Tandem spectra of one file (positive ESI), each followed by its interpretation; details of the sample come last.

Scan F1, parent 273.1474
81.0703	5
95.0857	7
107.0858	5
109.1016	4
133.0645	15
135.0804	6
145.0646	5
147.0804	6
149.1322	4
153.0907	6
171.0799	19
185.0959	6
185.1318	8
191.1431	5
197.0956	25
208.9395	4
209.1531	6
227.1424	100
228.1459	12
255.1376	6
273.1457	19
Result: Ion formula C17H21O3+; adduct and structure open. Estimated probability 1.00. Observed at 8.3 min.
Peaks:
- 81.0703 = C6H9+
- 95.0857 = C7H11+
- 107.0858 = C8H11+
- 109.1016 = C8H13+
- 133.0645 = C9H9O+
- 135.0804 = C9H11O+
- 145.0646 = C10H9O+
- 147.0804 = C10H11O+
- 153.0907 = C9H13O2+
- 171.0799 = C12H11O+
- 185.0959 = C13H13O+ loss of C4H8O2
- 185.1318 = C14H17+ loss of C3H4O3
- 191.1431 = C13H19O+ loss of C4H2O2
- 197.0956 = C14H13O+ loss of C3H8O2
- 227.1424 = C16H19O+ loss of CH2O2
- 255.1376 = C17H19O2+ loss of H2O
- 273.1457 = C17H21O3+ (precursor)

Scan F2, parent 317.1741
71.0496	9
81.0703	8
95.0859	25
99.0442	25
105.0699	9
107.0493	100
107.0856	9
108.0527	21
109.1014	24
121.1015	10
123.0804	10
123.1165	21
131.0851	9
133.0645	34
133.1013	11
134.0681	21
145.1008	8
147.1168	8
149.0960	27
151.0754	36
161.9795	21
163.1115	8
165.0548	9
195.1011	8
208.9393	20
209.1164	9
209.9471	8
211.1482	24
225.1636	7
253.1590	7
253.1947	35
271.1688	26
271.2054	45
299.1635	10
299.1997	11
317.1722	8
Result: C19H25O4+; most likely C19H24O4 as [M+H]+. No structure assigned. Estimated probability 0.92. Observed at 8.3 min.
Peaks:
- 71.0496 = C4H7O+
- 81.0703 = C6H9+
- 95.0859 = C7H11+
- 99.0442 = C5H7O2+
- 105.0699 = C8H9+
- 107.0493 = C7H7O+
- 107.0856 = C8H11+
- 109.1014 = C8H13+
- 121.1015 = C9H13+
- 123.0804 = C8H11O+
- 123.1165 = C9H15+
- 131.0851 = C10H11+
- 133.0645 = C9H9O+
- 133.1013 = C10H13+
- 145.1008 = C11H13+
- 147.1168 = C11H15+
- 149.0960 = C10H13O+
- 151.0754 = C9H11O2+
- 163.1115 = C11H15O+
- 165.0548 = C9H9O3+
- 195.1011 = C11H15O3+
- 209.1164 = C12H17O3+
- 211.1482 = C16H19+
- 225.1636 = C17H21+ loss of C2H4O4
- 253.1590 = C18H21O+ loss of CH2O2 + H2O
- 271.1688 = C18H23O2+ loss of CH2O2
- 299.1635 = C19H23O3+ loss of H2O
- 317.1722 = C19H25O4+ (precursor)

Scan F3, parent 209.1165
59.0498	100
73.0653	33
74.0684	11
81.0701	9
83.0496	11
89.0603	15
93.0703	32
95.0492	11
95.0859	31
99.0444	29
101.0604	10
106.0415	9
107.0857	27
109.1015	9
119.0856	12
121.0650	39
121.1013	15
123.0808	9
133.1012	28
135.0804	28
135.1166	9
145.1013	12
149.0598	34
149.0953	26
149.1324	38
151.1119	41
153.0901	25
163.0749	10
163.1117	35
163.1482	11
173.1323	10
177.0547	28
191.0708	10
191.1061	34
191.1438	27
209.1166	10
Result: Ion formula C12H17O3+; adduct and structure open. Estimated probability 1.00. Observed at 8.3 min.
Peaks:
- 59.0498 = C3H7O+
- 73.0653 = C4H9O+
- 81.0701 = C6H9+
- 83.0496 = C5H7O+
- 93.0703 = C7H9+
- 95.0492 = C6H7O+
- 95.0859 = C7H11+
- 99.0444 = C5H7O2+
- 101.0604 = C5H9O2+
- 107.0857 = C8H11+
- 109.1015 = C8H13+
- 119.0856 = C9H11+ loss of C3H6O3
- 121.0650 = C8H9O+ loss of C4H8O2
- 121.1013 = C9H13+ loss of C3H4O3
- 123.0808 = C8H11O+ loss of C4H6O2
- 133.1012 = C10H13+ loss of C2H4O3
- 135.0804 = C9H11O+ loss of C3H6O2
- 135.1166 = C10H15+ loss of C2H2O3
- 145.1013 = C11H13+ loss of CH2O2 + H2O
- 149.0598 = C9H9O2+ loss of C3H8O
- 149.0953 = C10H13O+ loss of C2H4O2
- 151.1119 = C10H15O+ loss of C2H2O2
- 153.0901 = C9H13O2+ loss of C3H4O
- 163.0749 = C10H11O2+ loss of C2H6O
- 163.1117 = C11H15O+ loss of CH2O2
- 191.1061 = C12H15O2+ loss of H2O
- 209.1166 = C12H17O3+ (precursor)

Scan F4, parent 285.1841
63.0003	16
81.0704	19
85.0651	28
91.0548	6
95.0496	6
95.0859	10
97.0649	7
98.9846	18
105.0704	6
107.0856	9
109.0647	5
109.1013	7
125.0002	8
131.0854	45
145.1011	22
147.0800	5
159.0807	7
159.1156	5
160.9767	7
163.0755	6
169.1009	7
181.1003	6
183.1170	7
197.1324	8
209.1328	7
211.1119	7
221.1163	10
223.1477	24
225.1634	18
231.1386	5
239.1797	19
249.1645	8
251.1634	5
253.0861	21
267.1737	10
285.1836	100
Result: Ion formula C19H25O2+; adduct and structure open. Estimated probability 1.00. Observed at 8.3 min.
Peaks:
- 81.0704 = C6H9+
- 85.0651 = C5H9O+
- 91.0548 = C7H7+
- 95.0496 = C6H7O+
- 95.0859 = C7H11+
- 97.0649 = C6H9O+
- 105.0704 = C8H9+
- 107.0856 = C8H11+
- 109.0647 = C7H9O+
- 109.1013 = C8H13+
- 131.0854 = C10H11+
- 145.1011 = C11H13+
- 147.0800 = C10H11O+
- 159.0807 = C11H11O+
- 163.0755 = C10H11O2+
- 169.1009 = C13H13+
- 181.1003 = C14H13+
- 183.1170 = C14H15+
- 197.1324 = C15H17+ loss of C4H8O2
- 209.1328 = C16H17+ loss of C3H8O2
- 211.1119 = C15H15O+ loss of C4H10O
- 223.1477 = C17H19+ loss of C2H6O2
- 225.1634 = C17H21+ loss of C2H4O2
- 231.1386 = C15H19O2+ loss of C4H6
- 239.1797 = C18H23+ loss of CH2O2
- 249.1645 = C19H21+ loss of 2 H2O
- 267.1737 = C19H23O+ loss of H2O
- 285.1836 = C19H25O2+ (precursor)

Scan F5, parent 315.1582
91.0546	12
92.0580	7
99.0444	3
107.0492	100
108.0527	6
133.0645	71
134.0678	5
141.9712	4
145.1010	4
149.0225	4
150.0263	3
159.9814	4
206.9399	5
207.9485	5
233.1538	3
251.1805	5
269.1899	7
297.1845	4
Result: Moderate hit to Platyphyllonol, O=C(CCc1ccc(O)cc1)CC(O)CCc1ccc(O)cc1; C19H22O4 as [M+H]+. The formula is firmer than the structure. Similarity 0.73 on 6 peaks. Observed at 8.3 min.
Peaks:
- 107.0492 = C7H7O+
- 133.0645 = C9H9O+

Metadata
Organisms in the study include: Bacteria, Fungi
Instrument: Q Exactive Plus
Study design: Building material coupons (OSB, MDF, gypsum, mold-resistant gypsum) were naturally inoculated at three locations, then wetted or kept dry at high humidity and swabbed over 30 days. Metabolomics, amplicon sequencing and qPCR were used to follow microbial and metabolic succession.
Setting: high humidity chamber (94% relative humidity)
Material: building material coupon swab
Project: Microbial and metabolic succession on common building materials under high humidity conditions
Keywords: metabolomics, built environment
